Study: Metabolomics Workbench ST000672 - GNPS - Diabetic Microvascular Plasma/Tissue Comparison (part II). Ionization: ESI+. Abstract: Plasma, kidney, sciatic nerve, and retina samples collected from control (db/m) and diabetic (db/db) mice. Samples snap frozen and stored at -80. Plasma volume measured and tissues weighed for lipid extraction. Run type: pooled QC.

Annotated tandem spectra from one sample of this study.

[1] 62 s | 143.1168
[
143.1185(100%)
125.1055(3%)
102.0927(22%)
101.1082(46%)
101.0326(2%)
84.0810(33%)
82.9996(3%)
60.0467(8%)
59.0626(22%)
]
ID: The ion is C7H15N2O+.
Annotated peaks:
84.0810: C5H10N+
101.1082: C5H13N2+
143.1185: precursor

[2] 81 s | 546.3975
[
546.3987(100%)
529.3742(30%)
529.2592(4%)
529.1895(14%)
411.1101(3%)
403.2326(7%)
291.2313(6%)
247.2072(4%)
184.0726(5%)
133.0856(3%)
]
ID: C29H56NO8+; most likely C29H52O8 as [M+NH4]+. No structure assigned. Likely class: Benzene and substituted derivatives.
Annotated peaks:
184.0726: C9H12O4+•
247.2072: C17H27O+
291.2313: C19H31O2+
403.2326: C20H35O8+
529.3742: C29H53O8+
546.3987: precursor
Structure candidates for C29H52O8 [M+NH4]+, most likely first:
31% CCCCCCC(C)(C)c1ccc(OCCOCCOCCOCCOCCOCCOCCO)cc1
15% CCCCCCCCCc1ccc(OCCOCCOCCOCCOCCOCCOCCO)cc1
5% CCC(C)CCC(CC)c1ccc(OCCOCCOCCOCCOCCOCCOCCO)cc1
4% CC(C)CCCCCCc1ccc(OCCOCCOCCOCCOCCOCCOCCO)cc1
45% not listed

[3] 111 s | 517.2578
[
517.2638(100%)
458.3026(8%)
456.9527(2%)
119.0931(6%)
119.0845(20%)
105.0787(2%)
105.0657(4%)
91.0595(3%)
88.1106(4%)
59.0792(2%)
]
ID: Unknown.

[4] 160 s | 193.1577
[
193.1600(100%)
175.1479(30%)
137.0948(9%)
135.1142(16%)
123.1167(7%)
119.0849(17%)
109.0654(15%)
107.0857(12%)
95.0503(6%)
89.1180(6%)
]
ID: The ion is C13H21O+.
Annotated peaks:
95.0503: C6H7O+
107.0857: C8H11+
109.0654: C7H9O+
119.0849: C9H11+
123.1167: C9H15+
175.1479: C13H19+
193.1600: precursor
Structure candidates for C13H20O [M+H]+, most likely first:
11% beta-ionone, CC(=O)C=CC1=C(C)CCCC1(C)C
6% pseudoionone, CC(=O)C=CC=C(C)CCC=C(C)C
83% not listed

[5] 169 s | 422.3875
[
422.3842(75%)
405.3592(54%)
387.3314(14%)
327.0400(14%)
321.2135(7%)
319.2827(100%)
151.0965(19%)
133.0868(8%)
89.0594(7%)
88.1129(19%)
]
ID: C23H52NO5+; most likely C23H48O5 as [M+NH4]+. No structure assigned.
Annotated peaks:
151.0965: C6H15O4+
319.2827: C18H39O4+
405.3592: C23H49O5+
422.3842: precursor

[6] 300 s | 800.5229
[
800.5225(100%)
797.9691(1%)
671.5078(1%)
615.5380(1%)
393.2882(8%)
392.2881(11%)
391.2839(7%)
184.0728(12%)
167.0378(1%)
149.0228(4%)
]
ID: Level 3: PC 38:9 | C46H74NO8P | [M+H]+.
Annotated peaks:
149.0228: C8H5O3+
184.0728: C5H15NO4P+
391.2839: C24H39O4+
393.2882: C23H39NO4+•
671.5078: C45H67O4+
800.5225: precursor

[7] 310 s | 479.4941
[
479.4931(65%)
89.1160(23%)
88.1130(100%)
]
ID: The ion is C31H63N2O+. Likely class: Fatty Acyls.
Annotated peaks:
88.1130: C5H14N+
479.4931: precursor

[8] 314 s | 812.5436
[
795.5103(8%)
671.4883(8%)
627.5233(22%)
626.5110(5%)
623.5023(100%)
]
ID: The ion is C44H79NO10P+. Likely class: Glycerophospholipids.
Annotated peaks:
626.5110: C33H73NO7P+

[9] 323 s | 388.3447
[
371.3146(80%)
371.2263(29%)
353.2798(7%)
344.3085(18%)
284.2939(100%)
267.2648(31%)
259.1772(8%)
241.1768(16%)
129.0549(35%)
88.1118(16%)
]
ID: The ion is C22H46NO4+. Likely class: Fatty Acyls.
Annotated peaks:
129.0549: C6H9O3+
284.2939: C18H38NO+
371.3146: C22H43O4+

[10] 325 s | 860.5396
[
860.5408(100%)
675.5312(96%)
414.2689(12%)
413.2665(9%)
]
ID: [M+H]+ of PS 42:8, C48H78NO10P (rule-based lipid annotation).
Annotated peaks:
413.2665: C19H42O7P+
860.5408: precursor

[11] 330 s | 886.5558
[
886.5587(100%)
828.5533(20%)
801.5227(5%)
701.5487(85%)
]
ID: Lipid: PS 44:9 (C50H80NO10P, [M+H]+). Sum composition; the individual chains are not resolved.
Annotated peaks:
828.5533: C48H79NO8P+
886.5587: precursor

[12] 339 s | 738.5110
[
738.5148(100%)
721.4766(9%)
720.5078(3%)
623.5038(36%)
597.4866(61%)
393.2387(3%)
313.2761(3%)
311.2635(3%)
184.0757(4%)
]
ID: Precursor ion composition C41H73NO8P+; no structure assigned.
Annotated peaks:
184.0757: C12H10NO+
393.2387: C19H38O6P+
623.5038: C37H70NO4P+•
738.5148: precursor

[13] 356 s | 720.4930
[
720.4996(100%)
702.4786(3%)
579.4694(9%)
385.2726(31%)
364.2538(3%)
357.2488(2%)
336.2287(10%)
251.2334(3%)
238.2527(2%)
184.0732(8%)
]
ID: The ion is C41H71NO7P+. Likely class: Glycerophospholipids.
Annotated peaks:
184.0732: C5H15NO4P+
238.2527: C16H32N+
336.2287: C16H35NO4P+
720.4996: precursor

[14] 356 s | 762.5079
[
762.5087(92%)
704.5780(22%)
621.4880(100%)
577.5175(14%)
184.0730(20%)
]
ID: The ion is C43H73NO8P+. Likely class: Glycerophospholipids.
Annotated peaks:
184.0730: C5H15NO4P+
577.5175: C37H69O4+
621.4880: C41H65O4+
762.5087: precursor

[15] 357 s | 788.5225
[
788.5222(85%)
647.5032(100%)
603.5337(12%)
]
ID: The ion is C45H75NO8P+. Likely class: Glycerophospholipids.
Annotated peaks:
603.5337: C39H71O4+
647.5032: C43H67O4+
788.5222: precursor

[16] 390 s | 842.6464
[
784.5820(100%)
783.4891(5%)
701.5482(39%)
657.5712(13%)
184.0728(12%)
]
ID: No confident match or formula.

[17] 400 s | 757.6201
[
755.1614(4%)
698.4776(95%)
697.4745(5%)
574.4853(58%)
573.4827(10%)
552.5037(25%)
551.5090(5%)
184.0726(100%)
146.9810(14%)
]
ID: [M+H]+ of SM 38:2;O2, C43H85N2O6P.
Annotated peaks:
184.0726: C5H15NO4P+

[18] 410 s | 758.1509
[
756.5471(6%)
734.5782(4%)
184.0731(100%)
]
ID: No confident match or formula.

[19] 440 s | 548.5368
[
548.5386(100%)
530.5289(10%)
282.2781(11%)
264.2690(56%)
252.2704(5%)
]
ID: The ion is C36H70NO2+. Likely class: Sphingolipids.
Annotated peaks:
252.2704: C17H34N+
264.2690: C18H34N+
282.2781: C18H36NO+
530.5289: C36H68NO+
548.5386: precursor

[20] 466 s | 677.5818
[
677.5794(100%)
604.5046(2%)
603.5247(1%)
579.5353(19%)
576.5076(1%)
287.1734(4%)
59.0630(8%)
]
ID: The ion is C41H77N2O5+. This ion alone may not settle the call.
Annotated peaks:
579.5353: C37H71O4+
604.5046: C38H68O5+•
677.5794: precursor

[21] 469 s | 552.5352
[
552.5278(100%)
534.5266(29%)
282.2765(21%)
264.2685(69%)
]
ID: Cer 18:1;O2/17:0, C35H69NO3, [M+H]+ (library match). Double-bond positions are not determined. Class: ceramide.
Annotated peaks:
264.2685: C18H34N+
534.5266: C35H68NO2+

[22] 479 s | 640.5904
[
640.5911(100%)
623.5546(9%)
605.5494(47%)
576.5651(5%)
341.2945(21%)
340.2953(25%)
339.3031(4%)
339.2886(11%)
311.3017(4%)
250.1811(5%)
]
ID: The ion is C39H78NO5+. Likely class: Glycerolipids.
Annotated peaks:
250.1811: C15H24NO2+
339.2886: C21H39O3+
339.3031: C25H39+
605.5494: C39H73O4+
640.5911: precursor

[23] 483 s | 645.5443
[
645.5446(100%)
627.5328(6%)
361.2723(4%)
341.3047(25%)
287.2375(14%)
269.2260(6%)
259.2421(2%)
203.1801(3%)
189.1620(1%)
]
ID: The ion is C41H73O5+. Likely class: Glycerolipids.
Annotated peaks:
203.1801: C15H23+
259.2421: C19H31+
269.2260: C20H29+
287.2375: C20H31O+
341.3047: C21H41O3+
361.2723: C23H37O3+
627.5328: C41H71O4+
645.5446: precursor

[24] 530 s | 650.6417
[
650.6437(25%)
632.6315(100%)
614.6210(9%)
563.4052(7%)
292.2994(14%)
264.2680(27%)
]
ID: C42H84NO3+; most likely C42H83NO3 as [M+H]+. No structure assigned. Likely class: Sphingolipids.
Annotated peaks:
264.2680: C18H34N+
292.2994: C20H38N+
614.6210: C42H80NO+
632.6315: C42H82NO2+
650.6437: precursor

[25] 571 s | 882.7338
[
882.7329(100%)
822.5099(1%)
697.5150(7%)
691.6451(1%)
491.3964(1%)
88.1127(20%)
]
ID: The ion is C59H96NO4+. This ion alone may not settle the call.
Annotated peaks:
88.1127: C5H14N+
882.7329: precursor

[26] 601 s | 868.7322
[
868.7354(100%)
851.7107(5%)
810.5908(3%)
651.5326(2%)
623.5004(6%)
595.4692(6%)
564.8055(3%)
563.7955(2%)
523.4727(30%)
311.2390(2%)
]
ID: C55H98NO6+; most likely C55H94O6 as [M+NH4]+. No structure assigned. Likely class: Glycerolipids.
Annotated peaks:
311.2390: C22H31O+
523.4727: C33H63O4+
595.4692: C39H63O4+
623.5004: C41H67O4+
651.5326: C43H71O4+
851.7107: C55H95O6+
868.7354: precursor

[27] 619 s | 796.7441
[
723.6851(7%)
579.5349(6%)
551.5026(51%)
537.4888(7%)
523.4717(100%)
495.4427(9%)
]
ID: C49H98NO6+; most likely C49H94O6 as [M+NH4]+. No structure assigned. Likely class: Glycerolipids.
Annotated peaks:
495.4427: C31H59O4+
523.4717: C33H63O4+
537.4888: C34H65O4+
551.5026: C35H67O4+
579.5349: C37H71O4+
723.6851: C46H91O5+

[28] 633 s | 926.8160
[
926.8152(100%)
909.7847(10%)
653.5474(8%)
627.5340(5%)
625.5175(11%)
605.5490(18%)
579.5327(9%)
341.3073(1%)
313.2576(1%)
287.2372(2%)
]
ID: The ion is C59H108NO6+. Likely class: Glycerolipids.
Annotated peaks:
287.2372: C20H31O+
341.3073: C21H41O3+
579.5327: C37H71O4+
605.5490: C39H73O4+
625.5175: C41H69O4+
627.5340: C41H71O4+
653.5474: C43H73O4+
926.8152: precursor

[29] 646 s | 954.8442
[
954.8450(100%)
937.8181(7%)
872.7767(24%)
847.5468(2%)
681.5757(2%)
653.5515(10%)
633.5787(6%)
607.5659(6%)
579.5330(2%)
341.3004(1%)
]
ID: The ion is C61H112NO6+. Likely class: Glycerolipids.
Annotated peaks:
579.5330: C37H71O4+
607.5659: C39H75O4+
633.5787: C41H77O4+
653.5515: C43H73O4+
872.7767: C55H102NO6+
937.8181: C61H109O6+
954.8450: precursor

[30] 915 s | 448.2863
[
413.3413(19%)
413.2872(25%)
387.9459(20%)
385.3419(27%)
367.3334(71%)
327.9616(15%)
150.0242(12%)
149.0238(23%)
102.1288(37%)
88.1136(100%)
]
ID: Unassigned.

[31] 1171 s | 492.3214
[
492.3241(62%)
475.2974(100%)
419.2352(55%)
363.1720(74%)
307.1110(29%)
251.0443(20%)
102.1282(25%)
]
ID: The ion is C28H47NO4P+. Likely class: Organic phosphoric acids and derivatives.
Annotated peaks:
307.1110: C16H20O4P+
363.1720: C20H28O4P+
419.2352: C24H36O4P+
475.2974: C28H44O4P+
492.3241: precursor
